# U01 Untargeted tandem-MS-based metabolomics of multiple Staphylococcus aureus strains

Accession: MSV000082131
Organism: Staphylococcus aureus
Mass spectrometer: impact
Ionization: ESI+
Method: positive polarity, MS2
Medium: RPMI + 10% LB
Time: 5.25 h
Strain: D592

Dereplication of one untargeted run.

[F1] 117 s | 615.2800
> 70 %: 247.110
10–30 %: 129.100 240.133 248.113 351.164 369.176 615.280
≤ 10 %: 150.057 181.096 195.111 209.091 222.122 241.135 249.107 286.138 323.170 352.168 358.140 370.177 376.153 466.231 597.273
Ion C26H43N6O9S+, likely [M+H]+ of C26H42N6O9S; structure open.
Peaks: 150.057 C5H12NO2S+; 181.096 C9H13N2O2+; 195.111 C10H15N2O2+; 209.091 C10H13N2O3+; 222.122 C11H16N3O2+; 240.133 C11H18N3O3+; 615.280 precursor
Ranked candidates for C26H42N6O9S [M+H]+: CSCCC(NC(=O)C1CCCN1C(=O)C(CCC(=O)O)NC(=O)C(CCCCN)NC(=O)C1CCC(=O)N1)C(=O)O (in silico) (23%); none of these (77%)

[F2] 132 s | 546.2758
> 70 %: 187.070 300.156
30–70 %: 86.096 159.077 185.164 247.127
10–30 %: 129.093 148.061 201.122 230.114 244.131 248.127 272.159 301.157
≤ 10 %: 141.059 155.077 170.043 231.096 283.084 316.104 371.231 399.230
Ion C23H40N5O10+, likely [M+H]+ of C23H39N5O10; structure open.
Peaks: 86.096 C5H12N+; 159.077 C6H11N2O3+; 185.164 C10H21N2O+; 187.070 C7H11N2O4+; 201.122 C9H17N2O3+; 231.096 C9H15N2O5+; 244.131 C15H18NO2+; 247.127 C10H19N2O5+; 272.159 C12H22N3O4+; 316.104 C13H18NO8+; 371.231 C22H31N2O3+; 399.230 C16H35N2O9+

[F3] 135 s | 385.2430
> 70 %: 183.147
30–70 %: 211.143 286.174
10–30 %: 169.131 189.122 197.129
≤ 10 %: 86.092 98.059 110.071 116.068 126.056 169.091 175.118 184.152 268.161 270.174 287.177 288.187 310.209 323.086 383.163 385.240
Ion C18H33N4O5+, likely [M+H]+ of C18H32N4O5; structure open.
Peaks: 98.059 C5H8NO+; 110.071 C5H8N3+; 183.147 C10H19N2O+; 189.122 C8H17N2O3+; 211.143 C11H19N2O2+; 286.174 C13H24N3O4+; 385.240 precursor
Ranked candidates for C18H32N4O5 [M+H]+: CC(C)CC(NC(=O)C1CCCN1C(=O)C(N)C(C)C)C(=O)NCC(=O)O (in silico) (15%); CCC(C)C(NC(=O)C1CCCN1C(=O)C(N)C(C)C)C(=O)NCC(=O)O (in silico) (4%); none of these (81%)
